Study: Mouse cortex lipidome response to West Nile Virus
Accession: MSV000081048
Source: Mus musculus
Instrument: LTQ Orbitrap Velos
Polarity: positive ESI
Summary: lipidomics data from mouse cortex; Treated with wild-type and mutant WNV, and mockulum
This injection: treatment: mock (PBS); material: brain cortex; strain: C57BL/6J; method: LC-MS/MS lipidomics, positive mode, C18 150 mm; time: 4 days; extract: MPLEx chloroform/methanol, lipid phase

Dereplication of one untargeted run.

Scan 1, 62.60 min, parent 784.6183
395.3514:999[C25H47O3+] 184.0729:250[C5H15NO4P+] 390.2758:167[C20H41NO4P+] 367.3201:167[C23H43O3+] 292.2991:93[C20H38N+] 146.9817:87 265.2716:64 321.3155:60[C22H41O+] 95.0855:50[C7H11+] 109.1010:45[C8H13+] 601.5163:43[C39H69O4+] 97.1010:38 418.3087:33 135.1165:33 266.2749:32 185.0764:32
-> Ion C45H87NO7P+, likely [M+H]+ of C45H86NO7P; structure open. Class: Glycerophospholipids. Confidence 0.97.

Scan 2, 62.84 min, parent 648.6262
264.2680:999[C18H34N+] 252.2680:285[C17H34N+] 282.2786:239[C18H36NO+] 630.6166:70[C42H80NO2+ (loss of H2O)] 648.6271:62[C42H82NO3+ (precursor)] 121.1010:30
-> [M+H]+ of Cer 18:1;O2/24:1, C42H81NO3 (rule-based lipid annotation).

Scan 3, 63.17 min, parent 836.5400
290.2838:999[C20H36N+] 264.2683:527[C18H34N+] 184.0730:490 651.5328:454 278.2837:179[C19H36N+] 656.6330:178 341.3043:129[C21H41O3+] 95.0854:98[C7H11+] 308.2942:90[C20H38NO+] 252.2677:85[C17H34N+] 658.6489:83 207.9975:83 91.0541:77[C7H7+] 292.3000:75[C20H38N+] 109.1011:69[C8H13+] 121.1008:61[C9H13+] 93.0697:60[C7H9+] 119.0857:55[C9H11+] 105.0695:50[C8H9+] 97.1012:49[C7H13+] 131.0854:48[C10H11+] 117.0698:46[C9H9+] 107.0855:39 185.0767:39 282.2788:39 644.6304:37 145.1005:37 147.1168:32
-> Lipid: PS 40:6 (C46H78NO10P, [M+H]+).

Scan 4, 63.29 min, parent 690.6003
341.3040:999[C21H41O3+] 389.3042:577[C25H41O3+] 315.2673:296[C22H35O+] 95.0854:240[C7H11+] 297.2569:161[C22H33+] 121.1008:136[C9H13+] 109.1010:132[C8H13+] 217.1940:123[C16H25+] 203.1787:122[C15H23+] 133.1010:104[C10H13+] 135.1167:97[C10H15+] 119.0851:89[C9H11+] 105.0696:86[C8H9+] 147.1165:79[C11H15+] 97.1013:78[C7H13+] 131.0849:78[C10H11+] 655.5609:73 123.1166:69[C9H15+] 111.1163:58[C8H15+] 91.0542:57[C7H7+] 189.1635:56[C14H21+] 145.1010:54[C11H13+] 93.0696:54[C7H9+] 185.1323:46[C14H17+] 285.2759:46 175.1474:44[C13H19+] 137.1321:43[C10H17+] 159.1165:40
-> Head-group and chain ions give diacylglycerol: DG 18:0_22:4, C43H76O5, [M+NH4]+.

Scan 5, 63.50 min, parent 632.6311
264.2681:999[C18H34N+] 265.2714:733 282.2786:247[C18H36NO+] 283.2819:164 252.2680:128[C17H34N+] 253.2713:91 615.6241:37
-> Fragments are those of a ceramide. Mass fits Cer 18:1;O2/24:0, C42H83NO3, as [M+H-H2O]+.

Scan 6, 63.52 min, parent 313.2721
313.2729:999[C19H37O3+ (precursor)] 95.0854:580[C7H11+] 109.1010:370[C8H13+] 257.2468:233[C16H33O2+ (loss of C3H4O)] 97.1010:175[C7H13+] 123.1165:149[C9H15+] 103.0751:83[C5H11O2+] 137.1321:53[C10H17+] 239.2374:46[C16H31O+ (loss of C3H6O2)] 111.1165:44[C8H15+] 117.0909:34[C6H13O2+] 135.1161:31[C10H15+] 121.1011:27[C9H13+] 101.0598:24[C5H9O2+] 125.0959:22 159.1378:21 125.1323:20 187.1693:20 131.1068:19 93.0697:19
-> Ion formula C19H37O3+; adduct and structure open. Class: Glycerolipids. Confidence 1.00.

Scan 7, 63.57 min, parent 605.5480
95.0855:999[C7H11+] 605.5505:713[C39H73O4+ (precursor)] 109.1011:705[C8H13+] 97.1011:518[C7H13+] 121.1010:345[C9H13+] 123.1166:322[C9H15+] 135.1166:318[C10H15+] 111.1167:225[C8H15+] 265.2521:189[C18H33O+] 149.1322:160[C11H17+] 137.1322:121[C10H17+] 93.0698:108[C7H9+] 107.0855:100[C8H11+] 247.2414:95[C18H31+] 151.1479:87[C11H19+] 163.1479:69[C12H19+] 165.1634:68[C12H21+] 267.2679:63[C18H35O+] 293.2838:48[C20H37O+] 125.1324:45[C9H17+] 99.0803:36 139.1114:30
-> Ion C39H73O4+, likely [M+H-H2O]+ of C39H74O5; structure open. Class: Glycerolipids. Confidence 0.95.

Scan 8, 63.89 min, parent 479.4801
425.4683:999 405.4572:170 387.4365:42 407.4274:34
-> No confident match or formula.

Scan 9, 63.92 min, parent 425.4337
425.4339:999[C28H57O2+ (precursor)] 103.0751:832[C5H11O2+] 97.1010:570[C7H13+] 95.0854:441[C7H11+] 135.1165:425[C10H15+] 139.1113:392[C9H15O+] 121.1008:382[C9H13+] 149.1321:382[C11H17+] 117.0907:337[C6H13O2+] 125.0957:332[C8H13O+] 153.1271:325[C10H17O+] 109.1009:316[C8H13+] 163.1476:278[C12H19+] 107.0853:234[C8H11+] 101.0596:220[C5H9O2+] 111.0802:219[C7H11O+] 111.1167:211[C8H15+] 97.0646:208[C6H9O+] 167.1427:205[C11H19O+] 229.2156:204[C14H29O2+] 215.1998:198[C13H27O2+] 201.1841:195[C12H25O2+] 243.2309:194[C15H31O2+] 177.1632:177[C13H21+] 131.1063:175[C7H15O2+] 271.2624:170[C17H35O2+] 187.1688:167[C11H23O2+] 181.1581:161[C12H21O+]
-> Ion formula C28H57O2+; adduct and structure open. Confidence 0.98.

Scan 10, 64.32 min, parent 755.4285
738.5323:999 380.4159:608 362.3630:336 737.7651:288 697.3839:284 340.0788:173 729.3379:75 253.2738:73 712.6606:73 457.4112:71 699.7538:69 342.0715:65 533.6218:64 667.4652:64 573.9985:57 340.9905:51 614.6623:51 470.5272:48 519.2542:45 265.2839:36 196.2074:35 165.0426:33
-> No confident match or formula.

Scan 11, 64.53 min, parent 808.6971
264.2681:999[C18H34N+] 252.2681:111[C17H34N+] 282.2787:104[C18H36NO+] 164.0080:70 184.0730:61 278.2838:52[C19H36N+] 765.5753:49 120.9659:46 630.6538:40[C43H84NO+] 646.6487:33
-> Ion C49H94NO7+, likely [M+H-H2O]+ of C49H95NO8; structure open. Confidence 0.97.

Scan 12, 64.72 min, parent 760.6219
184.0729:999[C5H15NO4P+] 370.3390:374 369.3354:333[C23H45O3+] 185.0765:122 392.2917:56[C20H43NO4P+] 393.2950:50 398.3698:41 294.3148:31
-> ether phosphatidylcholine; PC O-35:1; C43H86NO7P; [M+H]+.

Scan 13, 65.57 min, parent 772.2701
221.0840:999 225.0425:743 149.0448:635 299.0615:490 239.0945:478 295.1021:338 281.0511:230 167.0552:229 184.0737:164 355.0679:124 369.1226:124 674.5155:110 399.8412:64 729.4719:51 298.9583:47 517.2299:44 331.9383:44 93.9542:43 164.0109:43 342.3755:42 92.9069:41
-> Unassigned.

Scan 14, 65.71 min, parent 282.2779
282.2790:999[C18H36NO+ (precursor)] 247.2418:367[C18H31+ (loss of H2O + NH3)] 265.2523:312[C18H33O+ (loss of NH3)] 97.1012:156[C7H13+] 135.1168:134[C10H15+] 114.0912:118[C6H12NO+] 149.1324:118[C11H17+] 111.1168:114[C8H15+] 95.0855:107[C7H11+] 128.1069:90[C7H14NO+] 121.1011:87[C9H13+] 109.1012:86[C8H13+] 163.1479:83 100.0757:71[C5H10NO+] 142.1225:63[C8H16NO+] 123.1167:59[C9H15+] 125.0960:57[C8H13O+] 111.0804:56[C7H11O+] 177.1636:54 139.1116:53[C9H15O+] 156.1381:52[C9H18NO+] 191.1792:44 170.1538:42[C10H20NO+] 97.0648:41[C6H9O+] 125.1323:39[C9H17+] 107.0855:39[C8H11+] 137.1323:39[C10H17+] 184.1694:37[C11H22NO+ (loss of C7H14)]
-> Ion formula C18H36NO+; adduct and structure open. Class: Fatty Acyls. Confidence 1.00.

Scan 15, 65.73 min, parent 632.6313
264.2684:999[C18H34N+] 282.2789:217[C18H36NO+] 252.2684:140[C17H34N+] 292.2996:62[C20H38N+]
-> Level 3: Cer 18:1;O2/24:0 | C42H83NO3 | [M+H-H2O]+.

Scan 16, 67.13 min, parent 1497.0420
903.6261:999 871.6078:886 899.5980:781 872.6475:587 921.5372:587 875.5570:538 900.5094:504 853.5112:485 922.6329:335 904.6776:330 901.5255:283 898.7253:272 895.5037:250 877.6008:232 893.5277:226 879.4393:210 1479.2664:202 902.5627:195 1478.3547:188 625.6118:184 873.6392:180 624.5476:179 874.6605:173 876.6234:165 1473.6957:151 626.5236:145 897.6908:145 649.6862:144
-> No annotation.

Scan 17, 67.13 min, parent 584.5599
171.1376:999[C10H19O2+] 451.4495:424[C30H59O2+] 117.0908:191[C6H13O2+] 397.4039:142[C26H53O2+] 185.1530:79[C11H21O2+] 157.1214:41[C9H17O2+]
-> Formula only (level 4): ion C36H74NO4+; adduct uncertain.

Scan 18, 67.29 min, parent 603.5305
603.5322:999[C39H71O4+ (precursor)] 95.0854:732[C7H11+] 121.1009:557[C9H13+] 135.1165:530[C10H15+] 109.1010:500[C8H13+] 97.1010:383[C7H13+] 265.2519:356[C18H33O+] 149.1322:253[C11H17+] 111.1166:225[C8H15+] 123.1165:194[C9H15+] 107.0853:189[C8H11+] 93.0697:166[C7H9+] 247.2413:165[C18H31+] 163.1477:104[C12H19+] 137.1320:86[C10H17+] 153.1271:80[C10H17O+] 151.1478:75[C11H19+] 165.1633:73[C12H21+] 338.3771:68 111.0802:43[C7H11O+] 177.1633:42[C13H21+] 139.1114:37[C9H15O+] 339.3806:37 191.1790:34[C14H23+] 97.0647:32[C6H9O+] 113.0958:29 125.1322:27 127.1115:26
-> Ion formula C39H71O4+; adduct and structure open. Class: Glycerolipids. Confidence 1.00.

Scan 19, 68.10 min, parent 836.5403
184.0727:999[C5H15NO4P+] 651.5320:196 185.0764:124 341.3036:117[C21H41O3+] 207.9972:115 95.0849:46[C7H11+] 145.1004:41[C11H13+] 91.0538:37 167.9792:37 487.2191:36 186.0774:35 552.2435:31
-> Ion C46H79NO10P+, likely [M+H]+ of C46H78NO10P; structure open. Class: Glycerophospholipids. Confidence 0.97.

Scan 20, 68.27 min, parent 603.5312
603.5330:999[C39H71O4+ (precursor)] 95.0855:281[C7H11+] 265.2522:251[C18H33O+] 135.1166:230[C10H15+] 121.1010:228[C9H13+] 109.1011:206[C8H13+] 97.1011:157[C7H13+] 149.1322:109[C11H17+] 247.2417:102[C18H31+] 111.1167:96[C8H15+] 123.1166:92[C9H15+] 338.3774:92 93.0698:61[C7H9+] 107.0854:60[C8H11+] 264.2682:57 339.3809:54 163.1479:49[C12H19+] 151.1479:42[C11H19+] 165.1634:41[C12H21+] 137.1322:39[C10H17+] 153.1273:31[C10H17O+] 177.1636:19[C13H21+] 111.0804:17[C7H11O+] 125.1324:16[C9H17+] 127.1114:14[C8H15O+] 139.1116:13[C9H15O+] 191.1791:13[C14H23+] 167.1427:13[C11H19O+]
-> Ion C39H71O4+, likely [M+H-H2O]+ of C39H72O5; structure open. Class: Glycerolipids. Confidence 0.96.
